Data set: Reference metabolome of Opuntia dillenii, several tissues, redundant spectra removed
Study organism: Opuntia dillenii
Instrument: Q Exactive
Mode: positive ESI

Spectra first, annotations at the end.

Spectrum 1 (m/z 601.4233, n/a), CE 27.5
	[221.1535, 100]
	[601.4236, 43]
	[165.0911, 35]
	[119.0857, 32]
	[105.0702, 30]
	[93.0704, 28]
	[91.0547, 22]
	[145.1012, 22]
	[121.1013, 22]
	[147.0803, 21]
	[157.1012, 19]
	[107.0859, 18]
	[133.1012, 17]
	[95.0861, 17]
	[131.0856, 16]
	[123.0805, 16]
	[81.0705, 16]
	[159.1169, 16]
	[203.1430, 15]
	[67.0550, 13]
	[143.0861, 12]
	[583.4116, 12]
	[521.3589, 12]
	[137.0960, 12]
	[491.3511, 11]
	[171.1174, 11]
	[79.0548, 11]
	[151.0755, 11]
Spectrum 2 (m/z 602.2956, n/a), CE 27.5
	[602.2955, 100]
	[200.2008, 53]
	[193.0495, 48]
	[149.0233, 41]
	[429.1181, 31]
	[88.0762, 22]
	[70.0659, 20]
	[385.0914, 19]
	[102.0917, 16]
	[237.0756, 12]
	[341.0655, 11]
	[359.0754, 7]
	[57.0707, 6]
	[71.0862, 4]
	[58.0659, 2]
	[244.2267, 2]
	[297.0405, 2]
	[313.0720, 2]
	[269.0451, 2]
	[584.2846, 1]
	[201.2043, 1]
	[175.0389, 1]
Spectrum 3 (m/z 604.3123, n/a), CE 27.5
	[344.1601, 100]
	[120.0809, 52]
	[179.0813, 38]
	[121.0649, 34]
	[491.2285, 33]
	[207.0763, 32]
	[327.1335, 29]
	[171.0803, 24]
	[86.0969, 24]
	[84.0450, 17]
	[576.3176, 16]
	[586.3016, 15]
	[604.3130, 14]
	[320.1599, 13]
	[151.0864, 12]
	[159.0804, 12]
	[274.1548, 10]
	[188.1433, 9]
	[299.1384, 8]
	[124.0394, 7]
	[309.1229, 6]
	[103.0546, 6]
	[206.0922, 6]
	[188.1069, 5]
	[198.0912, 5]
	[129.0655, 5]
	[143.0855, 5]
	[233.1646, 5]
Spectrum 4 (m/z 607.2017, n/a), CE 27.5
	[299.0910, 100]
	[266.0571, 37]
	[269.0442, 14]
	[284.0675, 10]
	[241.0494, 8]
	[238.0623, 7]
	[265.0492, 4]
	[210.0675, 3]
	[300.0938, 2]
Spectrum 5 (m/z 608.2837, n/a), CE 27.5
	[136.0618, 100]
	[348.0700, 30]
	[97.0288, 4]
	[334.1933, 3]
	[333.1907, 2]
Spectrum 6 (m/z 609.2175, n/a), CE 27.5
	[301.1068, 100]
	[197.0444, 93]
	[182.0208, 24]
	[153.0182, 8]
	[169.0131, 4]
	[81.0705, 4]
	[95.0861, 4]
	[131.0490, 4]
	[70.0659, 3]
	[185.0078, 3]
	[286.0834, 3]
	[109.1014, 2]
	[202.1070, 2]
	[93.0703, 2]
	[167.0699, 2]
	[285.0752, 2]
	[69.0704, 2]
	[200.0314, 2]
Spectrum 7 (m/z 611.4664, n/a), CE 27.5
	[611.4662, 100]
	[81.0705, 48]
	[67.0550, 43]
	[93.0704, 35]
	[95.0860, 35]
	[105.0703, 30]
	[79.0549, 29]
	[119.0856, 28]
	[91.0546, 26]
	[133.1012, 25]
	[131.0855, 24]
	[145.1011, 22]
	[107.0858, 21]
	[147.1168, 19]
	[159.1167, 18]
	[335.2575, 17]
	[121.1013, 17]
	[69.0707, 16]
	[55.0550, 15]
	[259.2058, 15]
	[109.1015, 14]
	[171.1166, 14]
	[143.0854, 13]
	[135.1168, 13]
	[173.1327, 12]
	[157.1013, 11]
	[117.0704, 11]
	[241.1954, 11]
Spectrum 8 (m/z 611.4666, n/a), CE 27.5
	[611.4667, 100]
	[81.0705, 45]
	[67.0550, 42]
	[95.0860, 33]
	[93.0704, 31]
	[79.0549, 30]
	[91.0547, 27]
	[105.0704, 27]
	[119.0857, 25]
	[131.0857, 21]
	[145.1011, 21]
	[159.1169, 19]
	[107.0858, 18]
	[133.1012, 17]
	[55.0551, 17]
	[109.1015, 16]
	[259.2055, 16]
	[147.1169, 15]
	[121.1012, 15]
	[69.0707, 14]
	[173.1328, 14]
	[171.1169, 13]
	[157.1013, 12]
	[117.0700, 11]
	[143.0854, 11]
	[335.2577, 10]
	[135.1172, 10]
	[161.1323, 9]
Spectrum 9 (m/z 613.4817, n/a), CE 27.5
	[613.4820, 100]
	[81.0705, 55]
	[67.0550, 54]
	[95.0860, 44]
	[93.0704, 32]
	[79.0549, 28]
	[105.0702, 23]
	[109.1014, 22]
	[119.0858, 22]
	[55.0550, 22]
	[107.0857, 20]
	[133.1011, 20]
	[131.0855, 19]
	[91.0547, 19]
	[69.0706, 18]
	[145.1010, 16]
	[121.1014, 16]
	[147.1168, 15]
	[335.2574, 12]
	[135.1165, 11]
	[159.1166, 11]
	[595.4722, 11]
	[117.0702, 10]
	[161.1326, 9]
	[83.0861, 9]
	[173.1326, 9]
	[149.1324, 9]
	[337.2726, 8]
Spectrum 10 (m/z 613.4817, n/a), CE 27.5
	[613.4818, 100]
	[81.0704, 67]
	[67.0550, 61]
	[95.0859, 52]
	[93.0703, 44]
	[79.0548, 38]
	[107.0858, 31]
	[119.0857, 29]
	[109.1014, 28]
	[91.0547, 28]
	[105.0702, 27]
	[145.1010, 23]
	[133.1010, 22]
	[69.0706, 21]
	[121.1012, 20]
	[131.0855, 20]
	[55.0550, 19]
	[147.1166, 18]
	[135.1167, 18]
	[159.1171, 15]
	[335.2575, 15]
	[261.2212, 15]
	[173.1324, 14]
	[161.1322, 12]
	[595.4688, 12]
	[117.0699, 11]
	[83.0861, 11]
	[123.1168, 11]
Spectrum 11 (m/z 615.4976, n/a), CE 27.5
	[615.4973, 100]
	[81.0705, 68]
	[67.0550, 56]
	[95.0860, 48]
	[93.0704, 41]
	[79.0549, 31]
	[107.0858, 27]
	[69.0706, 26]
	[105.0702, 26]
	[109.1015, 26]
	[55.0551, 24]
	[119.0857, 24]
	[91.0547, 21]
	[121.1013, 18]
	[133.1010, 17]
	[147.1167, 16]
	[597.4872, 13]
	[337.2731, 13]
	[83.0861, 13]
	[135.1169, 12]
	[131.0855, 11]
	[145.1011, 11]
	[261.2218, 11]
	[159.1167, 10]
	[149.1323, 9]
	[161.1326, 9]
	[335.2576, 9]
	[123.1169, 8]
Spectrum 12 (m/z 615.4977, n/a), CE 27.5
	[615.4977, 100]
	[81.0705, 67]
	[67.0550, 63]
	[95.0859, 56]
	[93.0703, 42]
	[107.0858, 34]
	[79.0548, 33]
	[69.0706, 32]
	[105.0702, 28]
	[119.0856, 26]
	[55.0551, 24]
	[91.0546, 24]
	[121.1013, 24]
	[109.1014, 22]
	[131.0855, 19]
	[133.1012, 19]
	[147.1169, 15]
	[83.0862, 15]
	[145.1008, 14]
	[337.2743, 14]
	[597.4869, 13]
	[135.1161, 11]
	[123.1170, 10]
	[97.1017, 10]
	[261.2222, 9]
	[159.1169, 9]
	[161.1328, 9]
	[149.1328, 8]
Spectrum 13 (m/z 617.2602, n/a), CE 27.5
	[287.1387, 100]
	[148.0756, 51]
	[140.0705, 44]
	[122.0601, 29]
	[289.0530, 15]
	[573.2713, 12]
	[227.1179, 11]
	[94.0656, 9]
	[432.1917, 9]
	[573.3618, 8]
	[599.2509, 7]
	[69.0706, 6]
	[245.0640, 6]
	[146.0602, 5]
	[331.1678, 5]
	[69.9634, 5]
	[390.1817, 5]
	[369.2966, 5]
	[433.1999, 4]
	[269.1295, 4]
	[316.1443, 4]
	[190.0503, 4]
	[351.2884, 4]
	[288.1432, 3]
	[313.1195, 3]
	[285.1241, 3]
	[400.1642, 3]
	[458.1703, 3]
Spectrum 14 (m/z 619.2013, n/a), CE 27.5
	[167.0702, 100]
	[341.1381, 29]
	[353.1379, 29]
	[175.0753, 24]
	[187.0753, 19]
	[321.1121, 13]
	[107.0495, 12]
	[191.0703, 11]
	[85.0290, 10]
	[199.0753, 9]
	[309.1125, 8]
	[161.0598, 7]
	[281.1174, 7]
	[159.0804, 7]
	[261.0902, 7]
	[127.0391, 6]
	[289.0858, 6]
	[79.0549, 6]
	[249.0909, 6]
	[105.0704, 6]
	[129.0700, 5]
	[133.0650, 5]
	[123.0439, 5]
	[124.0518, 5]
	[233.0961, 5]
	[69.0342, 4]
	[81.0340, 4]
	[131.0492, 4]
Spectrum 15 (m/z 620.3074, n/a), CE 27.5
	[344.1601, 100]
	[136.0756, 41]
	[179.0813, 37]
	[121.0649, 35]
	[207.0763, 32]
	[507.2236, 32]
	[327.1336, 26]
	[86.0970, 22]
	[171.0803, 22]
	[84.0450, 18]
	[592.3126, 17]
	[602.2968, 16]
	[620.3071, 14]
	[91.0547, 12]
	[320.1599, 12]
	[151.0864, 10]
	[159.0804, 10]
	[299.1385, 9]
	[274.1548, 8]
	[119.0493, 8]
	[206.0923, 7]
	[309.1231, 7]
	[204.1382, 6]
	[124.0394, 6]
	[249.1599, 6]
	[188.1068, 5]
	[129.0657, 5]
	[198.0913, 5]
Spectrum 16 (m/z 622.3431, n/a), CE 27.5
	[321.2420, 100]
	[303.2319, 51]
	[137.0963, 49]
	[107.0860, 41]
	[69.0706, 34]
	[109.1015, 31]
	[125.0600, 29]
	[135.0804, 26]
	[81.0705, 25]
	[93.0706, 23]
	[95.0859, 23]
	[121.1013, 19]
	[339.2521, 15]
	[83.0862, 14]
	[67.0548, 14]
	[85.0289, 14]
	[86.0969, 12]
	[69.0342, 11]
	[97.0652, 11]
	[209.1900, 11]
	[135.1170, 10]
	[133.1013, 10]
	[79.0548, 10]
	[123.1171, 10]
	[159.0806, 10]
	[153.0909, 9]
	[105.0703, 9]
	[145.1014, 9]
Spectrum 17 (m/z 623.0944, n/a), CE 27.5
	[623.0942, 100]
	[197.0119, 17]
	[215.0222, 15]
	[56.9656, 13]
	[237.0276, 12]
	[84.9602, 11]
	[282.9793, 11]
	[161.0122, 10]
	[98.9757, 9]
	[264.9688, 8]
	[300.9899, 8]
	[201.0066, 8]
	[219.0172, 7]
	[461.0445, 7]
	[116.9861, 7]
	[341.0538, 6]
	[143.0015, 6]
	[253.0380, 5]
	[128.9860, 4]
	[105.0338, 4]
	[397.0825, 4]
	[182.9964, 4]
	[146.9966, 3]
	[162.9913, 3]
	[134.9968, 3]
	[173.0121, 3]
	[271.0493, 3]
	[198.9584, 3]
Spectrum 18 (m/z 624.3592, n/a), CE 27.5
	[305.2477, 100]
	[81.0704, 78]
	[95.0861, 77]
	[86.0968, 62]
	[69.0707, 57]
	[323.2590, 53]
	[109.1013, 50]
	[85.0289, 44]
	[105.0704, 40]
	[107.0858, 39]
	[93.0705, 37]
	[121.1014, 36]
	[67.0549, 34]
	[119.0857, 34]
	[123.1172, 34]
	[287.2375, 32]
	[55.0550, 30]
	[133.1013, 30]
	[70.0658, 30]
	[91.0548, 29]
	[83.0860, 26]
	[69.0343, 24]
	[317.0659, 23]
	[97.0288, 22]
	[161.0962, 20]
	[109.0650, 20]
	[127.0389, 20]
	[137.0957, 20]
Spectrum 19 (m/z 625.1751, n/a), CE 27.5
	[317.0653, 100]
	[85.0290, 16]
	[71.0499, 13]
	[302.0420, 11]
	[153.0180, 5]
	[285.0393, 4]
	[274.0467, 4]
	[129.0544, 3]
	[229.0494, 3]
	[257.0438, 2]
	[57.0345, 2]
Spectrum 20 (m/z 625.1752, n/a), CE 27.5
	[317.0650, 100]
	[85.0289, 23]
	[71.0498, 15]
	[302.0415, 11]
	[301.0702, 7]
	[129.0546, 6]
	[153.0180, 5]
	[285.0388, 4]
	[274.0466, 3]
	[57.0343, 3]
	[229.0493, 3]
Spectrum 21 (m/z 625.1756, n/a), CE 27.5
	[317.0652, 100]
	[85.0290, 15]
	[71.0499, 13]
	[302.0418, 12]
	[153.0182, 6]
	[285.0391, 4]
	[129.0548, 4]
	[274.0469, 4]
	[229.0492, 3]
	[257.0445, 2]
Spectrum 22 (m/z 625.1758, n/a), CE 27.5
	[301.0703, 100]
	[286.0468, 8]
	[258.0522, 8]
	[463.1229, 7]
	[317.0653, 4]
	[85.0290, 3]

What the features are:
1 (601.4233): The ion is C40H57O4+. Class: Prenol lipids.
Peak assignments: 601.4236: precursor; 491.3511: C33H47O3+; 221.1535: C14H21O2+; 203.1430: C14H19O+; 171.1174: C13H15+; 165.0911: C10H13O2+; 159.1169: C12H15+; 157.1012: C12H13+; 151.0755: C9H11O2+; 147.0803: C10H11O+; 145.1012: C11H13+; 143.0861: C11H11+; 137.0960: C9H13O+; 133.1012: C10H13+; 131.0856: C10H11+; 123.0805: C8H11O+; 121.1013: C9H13+; 119.0857: C9H11+; 107.0859: C8H11+; 105.0702: C8H9+; 95.0861: C7H11+; 93.0704: C7H9+; 91.0547: C7H7+; 81.0705: C6H9+; 79.0548: C6H7+; 67.0550: C5H7+
2 (602.2956): The ion is best explained as C32H44NO10+.
Peak assignments: 602.2955: precursor; 429.1181: C22H21O9+; 385.0914: C20H17O8+; 359.0754: C18H15O8+; 341.0655: C18H13O7+; 297.0405: C16H9O6+; 244.2267: C14H30NO2+; 237.0756: C12H13O5+; 200.2008: C12H26NO+; 193.0495: C10H9O4+; 149.0233: C8H5O3+; 102.0917: C5H12NO+; 88.0762: C4H10NO+; 71.0862: C5H11+; 70.0659: C4H8N+; 58.0659: C3H8N+; 57.0707: C4H9+
3 (604.3123): C33H42N5O6+; most likely C33H41N5O6 as [M+H]+. No structure assigned.
Peak assignments: 604.3130: precursor; 586.3016: C33H40N5O5+ loss of H2O; 576.3176: C32H42N5O5+ loss of CO; 491.2285: C27H31N4O5+; 344.1601: C18H22N3O4+; 327.1335: C18H19N2O4+; 320.1599: C16H22N3O4+; 274.1548: C15H20N3O2+; 233.1646: C14H21N2O+; 207.0763: C10H11N2O3+; 206.0922: C10H12N3O2+; 198.0912: C13H12NO+; 188.1433: C13H18N+; 188.1069: C12H14NO+; 179.0813: C9H11N2O2+; 171.0803: C12H11O+; 159.0804: C11H11O+; 151.0864: C8H11N2O+; 143.0855: C11H11+; 129.0655: C5H9N2O2+; 124.0394: C6H6NO2+; 121.0649: C8H9O+; 120.0809: C8H10N+; 103.0546: C8H7+; 86.0969: C5H12N+; 84.0450: C4H6NO+
4 (607.2017): Level 3: related to the [M+H]+ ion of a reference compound, COc1cc(-c2cc(=O)c3c(O)cc(OC4OC(COC5OC(C)C(O)C(O)C5O)C(O)C(O)C4O)cc3o2)cc(OC)c1OC, with -CH2O2 (-46.0055 Da). So [M+H]+ of C29H34O14. Treat the relationship as a lead only.
Peak assignments: 299.0910: C17H15O5+; 284.0675: C16H12O5+•; 269.0442: C15H9O5+; 266.0571: C16H10O4+•; 265.0492: C16H9O4+; 241.0494: C14H9O4+
5 (608.2837): No annotation.
6 (609.2175): The ion is C29H37O14+.
Peak assignments: 301.1068: C17H17O5+; 197.0444: C9H9O5+; 182.0208: C8H6O5+•; 169.0131: C7H5O5+; 153.0182: C7H5O4+
7 (611.4664): The ion is C39H63O5+.
Peak assignments: 611.4662: precursor; 335.2575: C21H35O3+; 259.2058: C18H27O+; 241.1954: C18H25+; 173.1327: C13H17+; 171.1166: C13H15+; 159.1167: C12H15+; 157.1013: C12H13+; 147.1168: C11H15+; 145.1011: C11H13+; 143.0854: C11H11+; 135.1168: C10H15+; 133.1012: C10H13+; 131.0855: C10H11+; 121.1013: C9H13+; 119.0856: C9H11+; 117.0704: C9H9+; 109.1015: C8H13+; 107.0858: C8H11+; 105.0703: C8H9+; 95.0860: C7H11+; 93.0704: C7H9+; 91.0546: C7H7+; 81.0705: C6H9+; 79.0549: C6H7+; 69.0707: C5H9+; 67.0550: C5H7+; 55.0550: C4H7+
8 (611.4666): The ion is C39H63O5+.
Peak assignments: 611.4667: precursor; 335.2577: C21H35O3+; 259.2055: C18H27O+; 173.1328: C13H17+; 171.1169: C13H15+; 161.1323: C12H17+; 159.1169: C12H15+; 157.1013: C12H13+; 147.1169: C11H15+; 145.1011: C11H13+; 143.0854: C11H11+; 135.1172: C10H15+; 133.1012: C10H13+; 131.0857: C10H11+; 121.1012: C9H13+; 119.0857: C9H11+; 117.0700: C9H9+; 109.1015: C8H13+; 107.0858: C8H11+; 105.0704: C8H9+; 95.0860: C7H11+; 93.0704: C7H9+; 91.0547: C7H7+; 81.0705: C6H9+; 79.0549: C6H7+; 69.0707: C5H9+; 67.0550: C5H7+; 55.0551: C4H7+
9 (613.4817): C39H65O5+; most likely C39H64O5 as [M+H]+. No structure assigned. Class: Glycerolipids.
Peak assignments: 613.4820: precursor; 595.4722: C39H63O4+ loss of H2O; 173.1326: C13H17+; 161.1326: C12H17+; 159.1166: C12H15+; 149.1324: C11H17+; 147.1168: C11H15+; 145.1010: C11H13+; 135.1165: C10H15+; 133.1011: C10H13+; 131.0855: C10H11+; 121.1014: C9H13+; 119.0858: C9H11+; 117.0702: C9H9+; 109.1014: C8H13+; 107.0857: C8H11+; 105.0702: C8H9+; 95.0860: C7H11+; 93.0704: C7H9+; 91.0547: C7H7+; 83.0861: C6H11+; 81.0705: C6H9+; 79.0549: C6H7+; 69.0706: C5H9+; 67.0550: C5H7+; 55.0550: C4H7+
10 (613.4817): C39H65O5+; most likely C39H64O5 as [M+H]+. No structure assigned. Class: Glycerolipids.
Peak assignments: 613.4818: precursor; 335.2575: C21H35O3+; 261.2212: C18H29O+; 173.1324: C13H17+; 161.1322: C12H17+; 159.1171: C12H15+; 147.1166: C11H15+; 145.1010: C11H13+; 135.1167: C10H15+; 133.1010: C10H13+; 131.0855: C10H11+; 123.1168: C9H15+; 121.1012: C9H13+; 119.0857: C9H11+; 117.0699: C9H9+; 109.1014: C8H13+; 107.0858: C8H11+; 105.0702: C8H9+; 95.0859: C7H11+; 93.0703: C7H9+; 91.0547: C7H7+; 83.0861: C6H11+; 81.0704: C6H9+; 79.0548: C6H7+; 69.0706: C5H9+; 67.0550: C5H7+; 55.0550: C4H7+
11 (615.4976): C39H67O5+; most likely C39H66O5 as [M+H]+. No structure assigned. Class: Glycerolipids.
Peak assignments: 615.4973: precursor; 597.4872: C39H65O4+ loss of H2O; 337.2731: C21H37O3+; 335.2576: C21H35O3+; 261.2218: C18H29O+; 161.1326: C12H17+; 159.1167: C12H15+; 149.1323: C11H17+; 147.1167: C11H15+; 145.1011: C11H13+; 135.1169: C10H15+; 133.1010: C10H13+; 131.0855: C10H11+; 123.1169: C9H15+; 121.1013: C9H13+; 119.0857: C9H11+; 109.1015: C8H13+; 107.0858: C8H11+; 105.0702: C8H9+; 95.0860: C7H11+; 93.0704: C7H9+; 91.0547: C7H7+; 83.0861: C6H11+; 81.0705: C6H9+; 79.0549: C6H7+; 69.0706: C5H9+; 67.0550: C5H7+; 55.0551: C4H7+
12 (615.4977): C39H67O5+; most likely C39H66O5 as [M+H]+. No structure assigned. Class: Glycerolipids.
Peak assignments: 615.4977: precursor; 597.4869: C39H65O4+ loss of H2O; 337.2743: C21H37O3+; 261.2222: C18H29O+; 161.1328: C12H17+; 159.1169: C12H15+; 149.1328: C11H17+; 147.1169: C11H15+; 145.1008: C11H13+; 135.1161: C10H15+; 133.1012: C10H13+; 131.0855: C10H11+; 123.1170: C9H15+; 121.1013: C9H13+; 119.0856: C9H11+; 109.1014: C8H13+; 107.0858: C8H11+; 105.0702: C8H9+; 97.1017: C7H13+; 95.0859: C7H11+; 93.0703: C7H9+; 91.0546: C7H7+; 83.0862: C6H11+; 81.0705: C6H9+; 79.0548: C6H7+; 69.0706: C5H9+; 67.0550: C5H7+; 55.0551: C4H7+
13 (617.2602): C33H37N4O8+; most likely C33H36N4O8 as [M+H]+. No structure assigned. Class: Tetrapyrroles and derivatives.
Peak assignments: 599.2509: C33H35N4O7+ loss of H2O; 573.2713: C32H37N4O6+ loss of CO2; 432.1917: C25H26N3O4+; 390.1817: C23H24N3O3+; 287.1387: C16H19N2O3+; 227.1179: C14H15N2O+; 148.0756: C9H10NO+; 146.0602: C9H8NO+; 140.0705: C7H10NO2+; 122.0601: C7H8NO+; 94.0656: C6H8N+; 69.0706: C5H9+
14 (619.2013): The ion is C30H35O14+. Class: 2-arylbenzofuran flavonoids.
Peak assignments: 353.1379: C21H21O5+; 341.1381: C20H21O5+; 321.1121: C20H17O4+; 309.1125: C19H17O4+; 289.0858: C19H13O3+; 281.1174: C18H17O3+; 249.0909: C17H13O2+; 233.0961: C17H13O+; 199.0753: C13H11O2+; 191.0703: C11H11O3+; 187.0753: C12H11O2+; 175.0753: C11H11O2+; 167.0702: C9H11O3+; 161.0598: C10H9O2+; 159.0804: C11H11O+; 133.0650: C9H9O+; 131.0492: C9H7O+; 129.0700: C10H9+; 127.0391: C6H7O3+; 123.0439: C7H7O2+; 107.0495: C7H7O+; 105.0704: C8H9+; 85.0290: C4H5O2+; 81.0340: C5H5O+; 79.0549: C6H7+; 69.0342: C4H5O+
15 (620.3074): C33H42N5O7+; most likely C33H41N5O7 as [M+H]+. No structure assigned. Class: Carboxylic acids and derivatives.
Peak assignments: 620.3071: precursor; 602.2968: C33H40N5O6+ loss of H2O; 592.3126: C32H42N5O6+ loss of CO; 507.2236: C27H31N4O6+; 344.1601: C18H22N3O4+; 327.1336: C18H19N2O4+; 320.1599: C16H22N3O4+; 309.1231: C18H17N2O3+; 274.1548: C15H20N3O2+; 249.1599: C14H21N2O2+; 207.0763: C10H11N2O3+; 206.0923: C10H12N3O2+; 204.1382: C13H18NO+; 198.0913: C13H12NO+; 188.1068: C12H14NO+; 179.0813: C9H11N2O2+; 171.0803: C12H11O+; 159.0804: C11H11O+; 151.0864: C8H11N2O+; 136.0756: C8H10NO+; 129.0657: C5H9N2O2+; 124.0394: C6H6NO2+; 121.0649: C8H9O+; 119.0493: C8H7O+; 91.0547: C7H7+; 86.0970: C5H12N+; 84.0450: C4H6NO+
16 (622.3431): C29H52NO13+; most likely C29H48O13 as [M+NH4]+. No structure assigned.
Peak assignments: 321.2420: C20H33O3+; 303.2319: C20H31O2+; 209.1900: C14H25O+; 159.0806: C11H11O+; 153.0909: C9H13O2+; 145.1014: C11H13+; 137.0963: C9H13O+; 135.1170: C10H15+; 135.0804: C9H11O+; 133.1013: C10H13+; 125.0600: C7H9O2+; 123.1171: C9H15+; 121.1013: C9H13+; 109.1015: C8H13+; 107.0860: C8H11+; 105.0703: C8H9+; 97.0652: C6H9O+; 95.0859: C7H11+; 93.0706: C7H9+; 85.0289: C4H5O2+; 83.0862: C6H11+; 81.0705: C6H9+; 79.0548: C6H7+; 69.0706: C5H9+; 69.0342: C4H5O+; 67.0548: C5H7+
17 (623.0944): Unknown.
18 (624.3592): The ion is C29H54NO13+.
Peak assignments: 323.2590: C20H35O3+; 317.0659: C16H13O7+; 305.2477: C20H33O2+; 287.2375: C20H31O+; 161.0962: C11H13O+; 137.0957: C9H13O+; 133.1013: C10H13+; 127.0389: C6H7O3+; 123.1172: C9H15+; 121.1014: C9H13+; 119.0857: C9H11+; 109.1013: C8H13+; 109.0650: C7H9O+; 107.0858: C8H11+; 105.0704: C8H9+; 97.0288: C5H5O2+; 95.0861: C7H11+; 93.0705: C7H9+; 91.0548: C7H7+; 85.0289: C4H5O2+; 83.0860: C6H11+; 81.0704: C6H9+; 69.0707: C5H9+; 69.0343: C4H5O+; 67.0549: C5H7+; 55.0550: C4H7+
19 (625.1751): The ion is C28H33O16+. Class: Flavonoids.
Peak assignments: 317.0653: C16H13O7+; 302.0420: C15H10O7+•; 285.0393: C15H9O6+; 153.0180: C7H5O4+; 85.0290: C4H5O2+; 71.0499: C4H7O+
20 (625.1752): isorhamnetin-3-O-rutinoside, C28H32O16, [M+H]+, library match (level 2). SMILES COc1cc(-c2oc3cc(O)cc(O)c3c(=O)c2OC2OC(COC3OC(C)C(O)C(O)C3O)C(O)C(O)C2O)ccc1O The spectrum does not separate it from COc1cc(-c2oc3cc(O)cc(O)c3c(=O)c2OCC2OC(OC3OC(C)C(O)C(O)C3O)C(O)C(O)C2O)ccc1O. Compound class: Phenylpropanoids and polyketides / Flavonoids.
Peak assignments: 317.0650: C16H13O7+; 285.0388: C15H9O6+; 229.0493: C13H9O4+; 153.0180: C7H5O4+; 129.0546: C6H9O3+; 85.0289: C4H5O2+; 71.0498: C4H7O+; 57.0343: C3H5O+
21 (625.1756): Putatively Isorhamnetin 3-O-neohesperidoside (C28H32O16, [M+H]+): COc1cc(-c2oc3cc(O)cc(O)c3c(=O)c2OC2OC(CO)C(O)C(O)C2OC2OC(C)C(O)C(O)C2O)ccc1O Alternative with the same formula: COc1cc(-c2oc3cc(O)cc(O)c3c(=O)c2OCC2OC(OC3OC(C)C(O)C(O)C3O)C(O)C(O)C2O)ccc1O. Belongs to Flavonoids.
Peak assignments: 317.0652: C16H13O7+; 302.0418: C15H10O7+•; 285.0391: C15H9O6+; 257.0445: C14H9O5+; 229.0492: C13H9O4+; 153.0182: C7H5O4+; 129.0548: C6H9O3+; 85.0290: C4H5O2+; 71.0499: C4H7O+
22 (625.1758): The ion is C28H33O16+.
Peak assignments: 463.1229: C22H23O11+; 301.0703: C16H13O6+
